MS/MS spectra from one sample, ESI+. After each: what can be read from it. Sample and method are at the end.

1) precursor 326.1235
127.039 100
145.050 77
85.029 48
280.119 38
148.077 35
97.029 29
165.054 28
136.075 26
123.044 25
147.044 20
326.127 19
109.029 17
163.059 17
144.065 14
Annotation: The ion is C15H20NO7+. Elutes at 23 s.
Fragment ions: 85.029: C4H5O2+; 97.029: C5H5O2+; 109.029: C6H5O2+; 123.044: C7H7O2+; 127.039: C6H7O3+; 136.075: C8H10NO+; 145.050: C6H9O4+; 147.044: C9H7O2+; 148.077: C9H10NO+; 165.054: C9H9O3+; 280.119: C14H18NO5+ (CH2O2 lost); 326.127: C15H20NO7+ (precursor)

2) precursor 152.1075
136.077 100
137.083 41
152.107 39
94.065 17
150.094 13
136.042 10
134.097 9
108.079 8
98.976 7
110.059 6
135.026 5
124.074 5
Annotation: C9H14NO+; most likely C9H13NO as [M+H]+. No structure assigned. Elutes at 26 s.
Fragment ions: 94.065: C6H8N+ (C3H6O lost); 110.059: C6H8NO+ (C3H6 lost); 134.097: C9H12N+ (H2O lost); 136.077: C8H10NO+ (CH4 lost); 152.107: C9H14NO+ (precursor)

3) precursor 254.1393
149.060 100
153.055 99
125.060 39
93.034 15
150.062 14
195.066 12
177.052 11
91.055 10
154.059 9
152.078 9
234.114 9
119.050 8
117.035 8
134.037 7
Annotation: The ion is C13H20NO4+. Elutes at 28 s.
Fragment ions: 91.055: C7H7+; 93.034: C6H5O+; 119.050: C8H7O+; 125.060: C7H9O2+; 149.060: C9H9O2+; 153.055: C8H9O3+; 195.066: C10H11O4+ (C3H9N lost)

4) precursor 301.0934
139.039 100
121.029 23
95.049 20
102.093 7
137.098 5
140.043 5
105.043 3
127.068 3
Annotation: C13H17O8+; most likely C13H16O8 as [M+H]+. No structure assigned. Class: Organooxygen compounds. Elutes at 47 s.
Fragment ions: 95.049: C6H7O+; 121.029: C7H5O2+; 139.039: C7H7O3+
Candidates for C13H16O8 [M+H]+, with the chance of each: 0.10 Benzoic acid + 1O, O-Hex, O=C(O)c1ccc(OC2OC(CO)C(O)C(O)C2O)cc1; 0.09 1-(4-Hydroxybenzoyl)glucose, O=C(OC1OC(CO)C(O)C(O)C1O)c1ccc(O)cc1; 0.81 none of these

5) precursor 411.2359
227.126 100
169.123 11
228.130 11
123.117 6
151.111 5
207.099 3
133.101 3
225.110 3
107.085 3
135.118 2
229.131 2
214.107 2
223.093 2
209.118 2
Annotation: C20H36NaO7+; most likely C20H36O7 as [M+Na]+. No structure assigned. Elutes at 86 s.
Fragment ions: 169.123: C10H17O2+; 227.126: C10H20NaO4+

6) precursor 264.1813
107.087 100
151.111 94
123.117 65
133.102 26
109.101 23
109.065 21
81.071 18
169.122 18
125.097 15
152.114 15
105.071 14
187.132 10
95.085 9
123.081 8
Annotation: C12H26NO5+; most likely C12H22O5 as [M+NH4]+. No structure assigned. Elutes at 181 s.
Fragment ions: 81.071: C6H9+; 95.085: C7H11+; 105.071: C8H9+; 107.087: C8H11+; 109.065: C7H9O+; 109.101: C8H13+; 123.081: C8H11O+; 125.097: C8H13O+; 169.122: C10H17O2+ (C2H9NO3 lost)

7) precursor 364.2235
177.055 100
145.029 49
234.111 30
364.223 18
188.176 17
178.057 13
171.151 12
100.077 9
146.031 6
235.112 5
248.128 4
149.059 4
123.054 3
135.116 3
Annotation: C19H30N3O4+; most likely C19H29N3O4 as [M+H]+. No structure assigned. Elutes at 187 s.
Fragment ions: 100.077: C5H10NO+; 145.029: C9H5O2+; 171.151: C9H19N2O+; 177.055: C10H9O3+; 188.176: C9H22N3O+; 235.112: C17H15O+; 248.128: C14H18NO3+; 364.223: C19H30N3O4+ (precursor)
Candidates for C19H29N3O4 [M+H]+, with the chance of each: 0.12 COc1cc(C=CC(=O)NCCCNCCCCNC(C)=O)ccc1O (in silico); 0.06 COc1cc(C=CC(=O)NCCCCNCCCNC(C)=O)ccc1O (in silico); 0.82 none of these

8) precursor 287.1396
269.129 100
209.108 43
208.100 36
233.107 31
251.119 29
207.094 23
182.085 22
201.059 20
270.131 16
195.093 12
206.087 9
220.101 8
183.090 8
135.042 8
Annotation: C16H19N2O3+; most likely C16H18N2O3 as [M+H]+. No structure assigned. Class: Harmala alkaloids. Elutes at 190 s.
Fragment ions: 182.085: C12H10N2+•; 195.093: C13H11N2+ (C3H8O3 lost); 208.100: C14H12N2+•; 209.108: C14H13N2+ (C2H6O3 lost); 233.107: C16H13N2+ (3 H2O lost); 251.119: C16H15N2O+ (2 H2O lost); 269.129: C16H17N2O2+ (H2O lost)
Candidates for C16H18N2O3 [M+H]+, with the chance of each: 0.07 5-(9H-pyrido[3,4-b]indol-1-yl)pentane-1,2,5-triol, OCC(O)CCC(O)c1nccc2c1[nH]c1ccccc12 (in silico); 0.05 CC(C(O)CO)C(O)c1nccc2c1[nH]c1ccccc12 (in silico); 0.03 OCC(O)C(O)CCc1nccc2c1[nH]c1ccccc12 (in silico); 0.85 none of these

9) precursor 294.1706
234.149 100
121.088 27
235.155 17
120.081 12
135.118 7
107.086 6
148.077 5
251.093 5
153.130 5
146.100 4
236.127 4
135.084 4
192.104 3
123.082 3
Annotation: The ion is C16H24NO4+. Elutes at 195 s.
Fragment ions: 107.086: C8H11+; 120.081: C8H10N+; 148.077: C9H10NO+; 234.149: C14H20NO2+ (C2H4O2 lost)

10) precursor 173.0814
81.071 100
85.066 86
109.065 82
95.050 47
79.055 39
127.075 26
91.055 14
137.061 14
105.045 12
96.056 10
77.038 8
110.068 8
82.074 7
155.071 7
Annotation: C8H13O4+; most likely C8H12O4 as [M+H]+. No structure assigned. Elutes at 197 s.
Fragment ions: 77.038: C6H5+ (C2H8O4 lost); 79.055: C6H7+ (C2H6O4 lost); 81.071: C6H9+ (C2H4O4 lost); 85.066: C5H9O+ (C3H4O3 lost); 91.055: C7H7+ (CH6O4 lost); 95.050: C6H7O+ (C2H6O3 lost); 109.065: C7H9O+ (CH2O2 + H2O lost); 127.075: C7H11O2+ (CH2O2 lost); 137.061: C8H9O2+ (2 H2O lost); 155.071: C8H11O3+ (H2O lost)

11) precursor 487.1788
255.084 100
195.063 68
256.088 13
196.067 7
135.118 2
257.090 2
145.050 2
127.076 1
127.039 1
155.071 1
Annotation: C20H32NaO12+; most likely C10H16O6 as [2M+Na]+. No structure assigned. Another ion of the same compound would help confirm this. Elutes at 198 s.
Fragment ions: 195.063: C8H12NaO4+; 255.084: C10H16NaO6+

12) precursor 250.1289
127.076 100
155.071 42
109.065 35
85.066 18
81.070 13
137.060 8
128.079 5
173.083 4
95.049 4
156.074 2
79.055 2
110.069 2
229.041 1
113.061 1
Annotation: C10H20NO6+; most likely C10H16O6 as [M+NH4]+. No structure assigned. Class: Carboxylic acids and derivatives. Elutes at 198 s.
Fragment ions: 81.070: C6H9+; 85.066: C5H9O+; 109.065: C7H9O+; 127.076: C7H11O2+; 137.060: C8H9O2+; 155.071: C8H11O3+ (C2H9NO3 lost)
Candidates for C10H16O6 [M+NH4]+, with the chance of each: 0.10 4-acetyloxyoctanedioic acid, CC(=O)OC(CCCC(=O)O)CCC(=O)O; 0.90 none of these

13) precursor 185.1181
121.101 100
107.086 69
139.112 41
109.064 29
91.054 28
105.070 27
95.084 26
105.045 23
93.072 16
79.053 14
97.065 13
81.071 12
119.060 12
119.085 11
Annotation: C10H17O3+; most likely C10H16O3 as [M+H]+. No structure assigned. Elutes at 202 s.
Fragment ions: 81.071: C6H9+; 91.054: C7H7+ (C3H10O3 lost); 97.065: C6H9O+ (C4H8O2 lost); 105.070: C8H9+ (C2H8O3 lost); 107.086: C8H11+ (C2H6O3 lost); 109.064: C7H9O+ (C3H8O2 lost); 139.112: C9H15O+ (CH2O2 lost)

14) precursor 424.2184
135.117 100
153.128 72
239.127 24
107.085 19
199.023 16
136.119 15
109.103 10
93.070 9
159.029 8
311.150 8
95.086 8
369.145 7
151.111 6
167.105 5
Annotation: C18H34NO10+; most likely C18H30O10 as [M+NH4]+. No structure assigned. Elutes at 204 s.
Fragment ions: 93.070: C7H9+; 95.086: C7H11+; 107.085: C8H11+; 159.029: C6H7O5+; 311.150: C16H23O6+

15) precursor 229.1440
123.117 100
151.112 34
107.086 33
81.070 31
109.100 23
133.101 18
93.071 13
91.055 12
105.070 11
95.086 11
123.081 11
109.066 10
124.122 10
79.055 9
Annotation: C12H21O4+; most likely C12H20O4 as [M+H]+. No structure assigned. Elutes at 205 s.
Fragment ions: 79.055: C6H7+; 81.070: C6H9+; 91.055: C7H7+; 93.071: C7H9+; 95.086: C7H11+; 105.070: C8H9+; 107.086: C8H11+; 109.066: C7H9O+; 123.081: C8H11O+

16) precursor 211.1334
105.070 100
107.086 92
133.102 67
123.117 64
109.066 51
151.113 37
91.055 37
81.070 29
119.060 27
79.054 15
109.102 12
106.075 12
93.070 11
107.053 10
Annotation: C12H19O3+; most likely C12H18O3 as [M+H]+. No structure assigned. Elutes at 208 s.
Fragment ions: 79.054: C6H7+; 81.070: C6H9+; 91.055: C7H7+; 93.070: C7H9+; 105.070: C8H9+; 107.086: C8H11+; 109.066: C7H9O+; 109.102: C8H13+
Candidates for C12H18O3 [M+H]+, with the chance of each: 0.16 Jasmonic acid, CCC=CCC1C(=O)CCC1CC(=O)O; 0.84 none of these

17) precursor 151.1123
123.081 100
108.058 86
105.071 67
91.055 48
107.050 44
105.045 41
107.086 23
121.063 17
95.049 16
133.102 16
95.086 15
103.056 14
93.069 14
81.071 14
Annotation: The ion is C10H15O+. Elutes at 217 s.
Fragment ions: 81.071: C6H9+ (C4H6O lost); 91.055: C7H7+ (C3H8O lost); 95.049: C6H7O+ (C4H8 lost); 95.086: C7H11+ (C3H4O lost); 105.071: C8H9+ (C2H6O lost); 107.050: C7H7O+ (C3H8 lost); 107.086: C8H11+ (C2H4O lost); 108.058: C7H8O+•; 123.081: C8H11O+ (C2H4 lost)

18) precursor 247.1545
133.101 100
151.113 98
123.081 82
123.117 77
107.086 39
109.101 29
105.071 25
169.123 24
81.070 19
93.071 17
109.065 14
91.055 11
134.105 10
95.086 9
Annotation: C12H23O5+; most likely C12H22O5 as [M+H]+. No structure assigned. Elutes at 217 s.
Fragment ions: 81.070: C6H9+; 91.055: C7H7+; 93.071: C7H9+; 95.086: C7H11+; 105.071: C8H9+; 107.086: C8H11+; 109.065: C7H9O+; 109.101: C8H13+; 123.081: C8H11O+; 169.123: C10H17O2+ (C2H6O3 lost)

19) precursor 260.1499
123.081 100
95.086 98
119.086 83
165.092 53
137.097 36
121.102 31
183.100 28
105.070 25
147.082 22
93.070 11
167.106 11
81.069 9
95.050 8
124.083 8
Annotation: C12H22NO5+; most likely C12H18O5 as [M+NH4]+. No structure assigned. Elutes at 226 s.
Fragment ions: 93.070: C7H9+; 95.050: C6H7O+; 95.086: C7H11+; 105.070: C8H9+; 119.086: C9H11+; 123.081: C8H11O+; 137.097: C9H13O+; 165.092: C10H13O2+ (C2H9NO3 lost)

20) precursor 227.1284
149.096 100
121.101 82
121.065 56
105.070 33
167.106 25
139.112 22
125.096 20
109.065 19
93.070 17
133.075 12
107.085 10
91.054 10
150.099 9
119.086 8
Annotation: C12H19O4+; most likely C12H18O4 as [M+H]+. No structure assigned. Elutes at 239 s.
Fragment ions: 91.054: C7H7+; 93.070: C7H9+; 105.070: C8H9+; 107.085: C8H11+; 109.065: C7H9O+; 119.086: C9H11+; 121.065: C8H9O+; 125.096: C8H13O+; 139.112: C9H15O+ (C3H4O3 lost); 149.096: C10H13O+ (C2H6O3 lost); 167.106: C10H15O2+ (C2H4O2 lost)

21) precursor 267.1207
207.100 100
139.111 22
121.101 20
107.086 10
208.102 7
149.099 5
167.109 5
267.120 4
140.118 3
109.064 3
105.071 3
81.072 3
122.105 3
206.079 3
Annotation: C12H20NaO5+; most likely C12H20O5 as [M+Na]+. No structure assigned. Elutes at 241 s.
Fragment ions: 107.086: C8H11+; 139.111: C9H15O+; 207.100: C10H16NaO3+ (C2H4O2 lost); 267.120: C12H20NaO5+ (precursor)

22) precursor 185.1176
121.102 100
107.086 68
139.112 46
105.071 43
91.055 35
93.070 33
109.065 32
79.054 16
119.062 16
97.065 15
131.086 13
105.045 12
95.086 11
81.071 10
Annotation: Level 3: related to the [M+H]+ ion of Loliolide, CC1(C)CC(O)CC2(C)OC(=O)C=C12, with -C (-12.0000 Da). (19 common, 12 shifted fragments) That gives C10H16O3 ([M+H]+). The scaffold is a hypothesis. Elutes at 241 s.
Fragment ions: 79.054: C6H7+; 91.055: C7H7+ (C3H10O3 lost); 93.070: C7H9+ (C3H8O3 lost); 95.086: C7H11+ (C3H6O3 lost); 97.065: C6H9O+ (C4H8O2 lost); 105.071: C8H9+ (C2H8O3 lost); 107.086: C8H11+ (C2H6O3 lost); 109.065: C7H9O+ (C3H8O2 lost); 131.086: C10H11+ (3 H2O lost); 139.112: C9H15O+ (CH2O2 lost)

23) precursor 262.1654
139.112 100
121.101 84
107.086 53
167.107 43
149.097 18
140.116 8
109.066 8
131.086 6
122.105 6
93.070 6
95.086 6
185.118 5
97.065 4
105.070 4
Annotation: C12H24NO5+; most likely C12H20O5 as [M+NH4]+. No structure assigned. Elutes at 242 s.
Fragment ions: 93.070: C7H9+; 95.086: C7H11+; 97.065: C6H9O+; 107.086: C8H11+; 109.066: C7H9O+; 131.086: C10H11+; 139.112: C9H15O+; 149.097: C10H13O+; 167.107: C10H15O2+ (C2H9NO3 lost); 185.118: C10H17O3+ (C2H7NO2 lost)

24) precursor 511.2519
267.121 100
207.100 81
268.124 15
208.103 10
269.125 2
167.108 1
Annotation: The ion is C24H40NaO10+. Elutes at 242 s.
Fragment ions: 207.100: C10H16NaO3+; 267.121: C12H20NaO5+

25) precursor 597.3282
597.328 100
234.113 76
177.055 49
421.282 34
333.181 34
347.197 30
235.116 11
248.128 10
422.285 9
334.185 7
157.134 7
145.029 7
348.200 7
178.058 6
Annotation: C32H45N4O7+; most likely C32H44N4O7 as [M+H]+. No structure assigned. Elutes at 243 s.
Fragment ions: 145.029: C9H5O2+; 157.134: C8H17N2O+; 177.055: C10H9O3+; 234.113: C13H16NO3+; 248.128: C14H18NO3+; 333.181: C18H25N2O4+; 347.197: C19H27N2O4+; 421.282: C22H37N4O4+; 597.328: C32H45N4O7+ (precursor)
Candidates for C32H44N4O7 [M+H]+, with the chance of each: 0.07 COc1cc(C=CC(=O)NCCCNCCCCN(CCCNC(C)=O)C(=O)C=Cc2ccc(O)c(OC)c2)ccc1O (in silico); 0.05 COc1cc(C=CC(=O)NCCCNCCCCN(CCCNC(=O)C=Cc2ccc(O)c(OC)c2)C(C)=O)ccc1O (in silico); 0.88 none of these

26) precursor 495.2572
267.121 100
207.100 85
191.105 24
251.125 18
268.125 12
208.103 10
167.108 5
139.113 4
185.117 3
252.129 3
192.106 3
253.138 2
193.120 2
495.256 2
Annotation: C24H40NaO9+; most likely C24H40O9 as [M+Na]+. No structure assigned. Elutes at 253 s.
Fragment ions: 191.105: C10H16NaO2+; 207.100: C10H16NaO3+; 251.125: C12H20NaO4+; 267.121: C12H20NaO5+; 495.256: C24H40NaO9+ (precursor)

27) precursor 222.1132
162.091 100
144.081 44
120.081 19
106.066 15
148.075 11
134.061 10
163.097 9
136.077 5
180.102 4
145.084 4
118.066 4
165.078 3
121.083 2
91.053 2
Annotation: C12H16NO3+; most likely C12H15NO3 as [M+H]+. No structure assigned. Elutes at 279 s.
Fragment ions: 106.066: C7H8N+; 118.066: C8H8N+; 120.081: C8H10N+; 134.061: C8H8NO+ (C4H8O2 lost); 136.077: C8H10NO+ (C4H6O2 lost); 144.081: C10H10N+ (C2H6O3 lost); 148.075: C9H10NO+ (C3H6O2 lost); 162.091: C10H12NO+ (C2H4O2 lost); 180.102: C10H14NO2+ (C2H2O lost)
Candidates for C12H15NO3 [M+H]+, with the chance of each: 0.12 4-(4-acetamidophenyl)butanoic acid, CC(=O)Nc1ccc(CCCC(=O)O)cc1; 0.88 none of these

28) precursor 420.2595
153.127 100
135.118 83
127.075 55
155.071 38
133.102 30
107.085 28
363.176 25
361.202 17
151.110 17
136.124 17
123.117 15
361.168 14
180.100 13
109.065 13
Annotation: C20H38NO8+; most likely C20H34O8 as [M+NH4]+. No structure assigned. Elutes at 282 s.
Fragment ions: 107.085: C8H11+; 109.065: C7H9O+; 127.075: C7H11O2+; 155.071: C8H11O3+

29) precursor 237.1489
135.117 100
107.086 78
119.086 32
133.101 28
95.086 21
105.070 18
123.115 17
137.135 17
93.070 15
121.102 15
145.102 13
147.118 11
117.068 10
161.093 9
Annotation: The ion is C14H21O3+. Elutes at 286 s.
Fragment ions: 93.070: C7H9+; 95.086: C7H11+; 105.070: C8H9+; 107.086: C8H11+; 119.086: C9H11+; 145.102: C11H13+ (C3H8O3 lost); 147.118: C11H15+ (C3H6O3 lost)

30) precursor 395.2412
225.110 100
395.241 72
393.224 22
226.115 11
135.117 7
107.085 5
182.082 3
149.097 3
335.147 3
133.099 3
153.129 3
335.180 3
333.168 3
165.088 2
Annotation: C20H36NaO6+; most likely C20H36O6 as [M+Na]+. No structure assigned. Elutes at 292 s.
Fragment ions: 107.085: C8H11+; 225.110: C10H18NaO4+; 395.241: C20H36NaO6+ (precursor)

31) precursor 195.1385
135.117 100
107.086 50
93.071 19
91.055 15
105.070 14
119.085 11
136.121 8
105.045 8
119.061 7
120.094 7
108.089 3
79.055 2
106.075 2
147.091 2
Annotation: The ion is C12H19O2+. Elutes at 292 s.
Fragment ions: 91.055: C7H7+; 93.071: C7H9+; 105.070: C8H9+ (C4H10O2 lost); 107.086: C8H11+ (C4H8O2 lost); 119.085: C9H11+ (C3H8O2 lost)
Candidates for C12H18O2 [M+H]+, with the chance of each: 0.11 C=C(C)C1CC=C(C)C(OC(C)=O)C1; 0.08 Myrtenyl acetate, CC(=O)OCC1=CCC2CC1C2(C)C; 0.81 none of these

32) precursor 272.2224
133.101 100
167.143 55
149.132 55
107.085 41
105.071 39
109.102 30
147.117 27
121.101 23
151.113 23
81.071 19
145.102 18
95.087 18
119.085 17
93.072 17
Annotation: C15H30NO3+; most likely C15H26O3 as [M+NH4]+. No structure assigned. Elutes at 297 s.
Fragment ions: 81.071: C6H9+; 95.087: C7H11+; 107.085: C8H11+; 109.102: C8H13+; 119.085: C9H11+; 145.102: C11H13+; 147.117: C11H15+; 149.132: C11H17+; 167.143: C11H19O+

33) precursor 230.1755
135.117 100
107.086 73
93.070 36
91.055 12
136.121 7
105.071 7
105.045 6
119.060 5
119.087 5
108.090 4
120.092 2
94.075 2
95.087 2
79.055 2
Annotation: C12H24NO3+; most likely C12H20O3 as [M+NH4]+. No structure assigned. Elutes at 304 s.
Fragment ions: 91.055: C7H7+; 93.070: C7H9+; 105.071: C8H9+; 107.086: C8H11+; 119.087: C9H11+
Candidates for C12H20O3 [M+NH4]+, with the chance of each: 0.28 CC(=O)OC1CC(C(C)(C)O)CC=C1C; 0.03 CC(=O)OC1CC2C(CC1(C)O)C2(C)C; 0.69 none of these

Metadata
Source given for the study: food metagenome
MS platform: maXis
Sample metadata: food category: food_source_plant; extract: ethanol-water (19:1); method: C18 reverse phase UHPLC, ESI positive, Bruker maXis impact HD; setting: solid material, frozen; material: Cardamom_dried
Study: GFOP - Food - Beverage - Data set 1
Repository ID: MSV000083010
